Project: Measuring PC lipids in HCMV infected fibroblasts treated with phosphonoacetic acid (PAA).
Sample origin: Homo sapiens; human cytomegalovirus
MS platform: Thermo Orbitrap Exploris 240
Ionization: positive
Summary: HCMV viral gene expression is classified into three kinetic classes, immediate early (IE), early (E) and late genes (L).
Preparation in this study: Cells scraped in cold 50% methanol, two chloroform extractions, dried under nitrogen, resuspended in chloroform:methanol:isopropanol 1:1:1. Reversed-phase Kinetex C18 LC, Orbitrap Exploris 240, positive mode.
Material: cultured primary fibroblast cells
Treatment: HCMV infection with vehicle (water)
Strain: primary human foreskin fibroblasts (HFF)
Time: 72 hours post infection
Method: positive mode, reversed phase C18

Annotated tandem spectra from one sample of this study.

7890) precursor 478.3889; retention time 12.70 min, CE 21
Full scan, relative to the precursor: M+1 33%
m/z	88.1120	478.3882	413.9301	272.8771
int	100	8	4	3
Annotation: The ion is C29H52NO4+. Likely class: Steroids and steroid derivatives.
Assigned peaks: 88.1120 C5H14N+ | 478.3882 precursor

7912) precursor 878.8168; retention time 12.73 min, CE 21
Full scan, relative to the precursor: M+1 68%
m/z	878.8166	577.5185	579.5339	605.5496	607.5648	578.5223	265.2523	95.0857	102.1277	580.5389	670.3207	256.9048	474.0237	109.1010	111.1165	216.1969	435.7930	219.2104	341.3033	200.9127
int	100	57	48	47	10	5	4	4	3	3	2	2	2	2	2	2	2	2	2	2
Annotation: triacylglycerol; TG 52:1; C55H104O6; [M+NH4]+. Sum composition; the individual chains are not resolved.
Assigned peaks: 95.0857 C7H11+ | 102.1277 C6H16N+ | 265.2523 C18H33O+ | 577.5185 C37H69O4+ | 579.5339 C37H71O4+ | 605.5496 C39H73O4+ | 607.5648 C39H75O4+ | 878.8166 precursor

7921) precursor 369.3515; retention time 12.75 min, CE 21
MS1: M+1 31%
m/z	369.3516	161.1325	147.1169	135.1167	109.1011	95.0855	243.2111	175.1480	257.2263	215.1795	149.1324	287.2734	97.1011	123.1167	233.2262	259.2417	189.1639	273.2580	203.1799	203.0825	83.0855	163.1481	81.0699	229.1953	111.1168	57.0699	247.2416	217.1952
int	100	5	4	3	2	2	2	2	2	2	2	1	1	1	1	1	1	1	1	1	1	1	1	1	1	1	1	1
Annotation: The ion is C27H45+. Likely class: Steroids and steroid derivatives. Possibly formed in the source.
Assigned peaks: 57.0699 C4H9+ | 81.0699 C6H9+ | 83.0855 C6H11+ | 95.0855 C7H11+ | 97.1011 C7H13+ | 109.1011 C8H13+ | 111.1168 C8H15+ | 123.1167 C9H15+ | 135.1167 C10H15+ | 147.1169 C11H15+ | 149.1324 C11H17+ | 161.1325 C12H17+ | 163.1481 C12H19+ | 175.1480 C13H19+ loss of C14H26 | 189.1639 C14H21+ loss of C13H24 | 203.1799 C15H23+ loss of C12H22 | 215.1795 C16H23+ loss of C11H22 | 217.1952 C16H25+ loss of C11H20 | 229.1953 C17H25+ loss of C10H20 | 233.2262 C17H29+ loss of C10H16 | 243.2111 C18H27+ loss of C9H18 | 247.2416 C18H31+ loss of C9H14 | 257.2263 C19H29+ loss of C8H16 | 259.2417 C19H31+ loss of C8H14 | 273.2580 C20H33+ loss of C7H12 | 287.2734 C21H35+ loss of C6H10 | 369.3516 precursor

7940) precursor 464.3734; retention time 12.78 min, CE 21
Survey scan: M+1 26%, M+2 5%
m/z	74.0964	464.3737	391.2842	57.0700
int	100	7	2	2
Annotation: Tentative composition C28H50NO4+.
Assigned peaks: 74.0964 C4H12N+ | 464.3737 precursor

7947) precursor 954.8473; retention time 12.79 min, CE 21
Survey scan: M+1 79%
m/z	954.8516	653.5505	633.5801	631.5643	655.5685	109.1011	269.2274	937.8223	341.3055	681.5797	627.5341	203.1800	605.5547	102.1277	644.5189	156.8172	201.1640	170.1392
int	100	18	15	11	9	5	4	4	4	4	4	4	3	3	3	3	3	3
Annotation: The ion is C61H112NO6+. Likely class: Glycerolipids.
Assigned peaks: 109.1011 C8H13+ | 201.1640 C15H21+ | 203.1800 C15H23+ | 341.3055 C21H41O3+ | 605.5547 C42H71NO+• | 627.5341 C41H71O4+ | 631.5643 C41H75O4+ | 633.5801 C41H77O4+ | 653.5505 C43H73O4+ | 681.5797 C45H77O4+ | 937.8223 C61H109O6+ loss of NH3 | 954.8516 precursor

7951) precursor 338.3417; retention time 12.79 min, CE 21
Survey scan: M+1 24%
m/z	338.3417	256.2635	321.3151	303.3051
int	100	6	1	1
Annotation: The ion is C22H44NO+.
Assigned peaks: 256.2635 C16H34NO+ loss of C6H10 | 303.3051 C22H39+ loss of H2O + NH3 | 321.3151 C22H41O+ loss of NH3 | 338.3417 precursor

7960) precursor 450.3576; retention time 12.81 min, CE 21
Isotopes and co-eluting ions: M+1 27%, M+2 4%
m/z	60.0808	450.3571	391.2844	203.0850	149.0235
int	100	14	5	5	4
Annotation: The ion is C27H48NO4+.
Assigned peaks: 60.0808 C3H10N+ | 149.0235 C8H5O3+ | 391.2844 C24H39O4+ loss of C3H9N | 450.3571 precursor

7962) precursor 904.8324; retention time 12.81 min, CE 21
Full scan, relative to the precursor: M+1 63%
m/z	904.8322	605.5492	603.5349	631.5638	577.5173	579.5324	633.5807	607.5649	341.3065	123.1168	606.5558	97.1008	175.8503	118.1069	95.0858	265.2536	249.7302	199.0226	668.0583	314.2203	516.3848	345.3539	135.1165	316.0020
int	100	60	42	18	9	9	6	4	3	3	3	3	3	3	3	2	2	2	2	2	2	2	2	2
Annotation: [M+NH4]+ of TG 54:2, C57H106O6 (rule-based lipid annotation). Sum composition; the individual chains are not resolved.
Assigned peaks: 95.0858 C7H11+ | 97.1008 C7H13+ | 123.1168 C9H15+ | 577.5173 C37H69O4+ | 603.5349 C39H71O4+ | 605.5492 C39H73O4+ | 607.5649 C39H75O4+ | 633.5807 C41H77O4+ | 904.8322 precursor

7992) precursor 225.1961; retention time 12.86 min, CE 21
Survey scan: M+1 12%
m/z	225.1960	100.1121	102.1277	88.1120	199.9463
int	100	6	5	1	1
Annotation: C13H24N2O, seen as [M+H]+; assigned to Dicyclohexylurea, O=C(NC1CCCCC1)NC1CCCCC1. Likely class: Organic carbonic acids and derivatives.
Candidates for C13H24N2O [M+H]+, with the chance of each: 92% Dicyclohexylurea, O=C(NC1CCCCC1)NC1CCCCC1 | 8% something else
Assigned peaks: 88.1120 C5H14N+ loss of C8H11NO | 100.1121 C6H14N+ from *NC1CCCCC1 | 102.1277 C6H16N+ loss of C7H9NO | 225.1960 precursor

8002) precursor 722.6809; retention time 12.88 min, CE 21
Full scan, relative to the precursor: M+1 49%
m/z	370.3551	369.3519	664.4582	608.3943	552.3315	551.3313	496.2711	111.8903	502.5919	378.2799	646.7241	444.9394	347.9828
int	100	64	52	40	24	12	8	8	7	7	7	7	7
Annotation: Level 3: CE 22:2 | C49H84O2 | [M+NH4]+. The chain is known only by its carbons and double bonds.
Assigned peaks: 369.3519 C27H45+

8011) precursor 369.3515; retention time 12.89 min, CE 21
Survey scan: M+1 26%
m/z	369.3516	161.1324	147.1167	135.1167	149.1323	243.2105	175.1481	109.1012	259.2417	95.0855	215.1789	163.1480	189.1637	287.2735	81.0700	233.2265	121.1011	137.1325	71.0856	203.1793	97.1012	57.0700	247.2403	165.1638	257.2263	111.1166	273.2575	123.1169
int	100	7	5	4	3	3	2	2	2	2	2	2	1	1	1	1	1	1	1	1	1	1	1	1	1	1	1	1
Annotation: The ion is C27H45+. Likely class: Steroids and steroid derivatives. Possibly formed in the source.
Assigned peaks: 57.0700 C4H9+ | 71.0856 C5H11+ | 81.0700 C6H9+ | 95.0855 C7H11+ | 97.1012 C7H13+ | 109.1012 C8H13+ | 111.1166 C8H15+ | 121.1011 C9H13+ | 123.1169 C9H15+ | 135.1167 C10H15+ | 137.1325 C10H17+ | 147.1167 C11H15+ | 149.1323 C11H17+ | 161.1324 C12H17+ | 163.1480 C12H19+ | 165.1638 C12H21+ | 175.1481 C13H19+ loss of C14H26 | 189.1637 C14H21+ loss of C13H24 | 203.1793 C15H23+ loss of C12H22 | 215.1789 C16H23+ loss of C11H22 | 233.2265 C17H29+ loss of C10H16 | 243.2105 C18H27+ loss of C9H18 | 257.2263 C19H29+ loss of C8H16 | 259.2417 C19H31+ loss of C8H14 | 273.2575 C20H33+ loss of C7H12 | 287.2735 C21H35+ loss of C6H10 | 369.3516 precursor

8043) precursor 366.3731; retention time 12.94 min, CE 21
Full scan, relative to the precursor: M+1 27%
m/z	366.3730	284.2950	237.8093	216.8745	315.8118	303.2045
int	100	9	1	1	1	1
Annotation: The ion is C24H48NO+.
Assigned peaks: 284.2950 C18H38NO+ loss of C6H10 | 366.3730 precursor

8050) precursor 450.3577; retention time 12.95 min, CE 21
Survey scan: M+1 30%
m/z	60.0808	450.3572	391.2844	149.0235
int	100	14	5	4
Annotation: The ion is C27H48NO4+.
Assigned peaks: 60.0808 C3H10N+ | 391.2844 C24H39O4+ loss of C3H9N | 450.3572 precursor

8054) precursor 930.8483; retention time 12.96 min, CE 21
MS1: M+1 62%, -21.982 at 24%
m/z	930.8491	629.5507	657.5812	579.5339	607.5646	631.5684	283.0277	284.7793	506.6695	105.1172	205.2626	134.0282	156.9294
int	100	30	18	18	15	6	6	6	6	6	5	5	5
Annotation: Lipid: TG 56:3 (C59H108O6, [M+NH4]+).
Assigned peaks: 579.5339 C37H71O4+ | 607.5646 C39H75O4+ | 629.5507 C41H73O4+ | 657.5812 C43H77O4+ | 930.8491 precursor

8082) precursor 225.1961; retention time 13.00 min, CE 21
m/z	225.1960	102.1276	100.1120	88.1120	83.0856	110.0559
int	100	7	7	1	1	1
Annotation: C13H24N2O, seen as [M+H]+; assigned to Dicyclohexylurea, O=C(NC1CCCCC1)NC1CCCCC1. Likely class: Organic carbonic acids and derivatives.
Candidates for C13H24N2O [M+H]+, with the chance of each: 92% Dicyclohexylurea, O=C(NC1CCCCC1)NC1CCCCC1 | 8% something else
Assigned peaks: 83.0856 C6H11+ from *C1CCCCC1 | 88.1120 C5H14N+ loss of C8H11NO | 100.1120 C6H14N+ from *NC1CCCCC1 | 102.1276 C6H16N+ loss of C7H9NO | 225.1960 precursor

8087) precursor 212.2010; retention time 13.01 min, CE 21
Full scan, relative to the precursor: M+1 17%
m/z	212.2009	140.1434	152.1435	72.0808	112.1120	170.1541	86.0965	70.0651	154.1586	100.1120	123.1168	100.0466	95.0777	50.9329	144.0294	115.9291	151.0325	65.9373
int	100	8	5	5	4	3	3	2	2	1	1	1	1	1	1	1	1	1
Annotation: The ion is C13H26NO+.
Assigned peaks: 70.0651 C4H8N+ loss of C9H18O | 72.0808 C4H10N+ loss of C9H16O | 86.0965 C5H12N+ loss of C8H14O | 100.1120 C6H14N+ loss of C7H12O | 112.1120 C7H14N+ loss of C6H12O | 123.1168 C9H15+ loss of C4H11NO | 140.1434 C9H18N+ loss of C4H8O | 152.1435 C10H18N+ loss of C3H8O | 154.1586 C10H20N+ loss of C3H6O | 170.1541 C10H20NO+ loss of C3H6 | 212.2009 precursor

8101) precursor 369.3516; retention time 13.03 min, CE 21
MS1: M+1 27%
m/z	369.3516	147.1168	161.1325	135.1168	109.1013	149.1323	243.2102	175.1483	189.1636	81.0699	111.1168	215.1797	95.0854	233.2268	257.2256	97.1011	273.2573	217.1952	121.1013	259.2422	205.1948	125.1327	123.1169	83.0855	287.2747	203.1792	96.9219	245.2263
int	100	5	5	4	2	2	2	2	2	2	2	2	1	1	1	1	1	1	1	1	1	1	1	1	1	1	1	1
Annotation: The ion is C27H45+. Likely class: Steroids and steroid derivatives. Possibly formed in the source.
Assigned peaks: 81.0699 C6H9+ | 83.0855 C6H11+ | 95.0854 C7H11+ | 97.1011 C7H13+ | 109.1013 C8H13+ | 111.1168 C8H15+ | 121.1013 C9H13+ | 123.1169 C9H15+ | 125.1327 C9H17+ | 135.1168 C10H15+ | 147.1168 C11H15+ | 149.1323 C11H17+ | 161.1325 C12H17+ | 175.1483 C13H19+ loss of C14H26 | 189.1636 C14H21+ loss of C13H24 | 203.1792 C15H23+ loss of C12H22 | 205.1948 C15H25+ loss of C12H20 | 215.1797 C16H23+ loss of C11H22 | 217.1952 C16H25+ loss of C11H20 | 233.2268 C17H29+ loss of C10H16 | 243.2102 C18H27+ loss of C9H18 | 245.2263 C18H29+ loss of C9H16 | 257.2256 C19H29+ loss of C8H16 | 259.2422 C19H31+ loss of C8H14 | 273.2573 C20H33+ loss of C7H12 | 369.3516 precursor

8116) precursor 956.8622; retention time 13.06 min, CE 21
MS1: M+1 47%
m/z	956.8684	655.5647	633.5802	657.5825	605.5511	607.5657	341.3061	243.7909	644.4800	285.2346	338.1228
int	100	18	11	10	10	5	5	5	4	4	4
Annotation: [M+NH4]+ of TG 58:4, C61H110O6 (rule-based lipid annotation).
Assigned peaks: 605.5511 C39H73O4+ | 607.5657 C39H75O4+ | 633.5802 C41H77O4+ | 655.5647 C43H75O4+ | 657.5825 C43H77O4+ | 956.8684 precursor

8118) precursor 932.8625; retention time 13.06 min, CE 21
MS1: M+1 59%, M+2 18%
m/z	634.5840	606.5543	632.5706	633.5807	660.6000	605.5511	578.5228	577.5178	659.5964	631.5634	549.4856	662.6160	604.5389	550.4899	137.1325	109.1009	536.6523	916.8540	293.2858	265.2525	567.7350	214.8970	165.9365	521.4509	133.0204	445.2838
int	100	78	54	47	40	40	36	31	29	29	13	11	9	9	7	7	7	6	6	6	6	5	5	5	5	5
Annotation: Level 3: TG 56:2 | C59H110O6 | [M+NH4]+. Sum composition; the individual chains are not resolved.
Assigned peaks: 109.1009 C8H13+ | 137.1325 C10H17+ | 265.2525 C18H33O+ | 577.5178 C37H69O4+ | 605.5511 C39H73O4+ | 633.5807 C41H77O4+ | 659.5964 C43H79O4+

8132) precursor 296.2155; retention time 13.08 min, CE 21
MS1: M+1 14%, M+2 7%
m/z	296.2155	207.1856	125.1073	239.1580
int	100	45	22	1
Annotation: Tentative composition C16H30N3S+.
Assigned peaks: 125.1073 C7H13N2+ loss of C9H17NS | 207.1856 C13H23N2+ loss of C3H7NS | 296.2155 precursor

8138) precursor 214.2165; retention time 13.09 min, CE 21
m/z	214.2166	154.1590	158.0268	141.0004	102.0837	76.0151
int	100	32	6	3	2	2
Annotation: C13H28NO+; most likely C13H27NO as [M+H]+. No structure assigned.
Assigned peaks: 154.1590 C10H20N+ loss of C3H8O | 214.2166 precursor

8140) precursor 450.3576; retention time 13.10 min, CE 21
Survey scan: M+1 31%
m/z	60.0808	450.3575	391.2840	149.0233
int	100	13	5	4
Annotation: The ion is C27H48NO4+.
Assigned peaks: 60.0808 C3H10N+ | 391.2840 C24H39O4+ loss of C3H9N | 450.3575 precursor
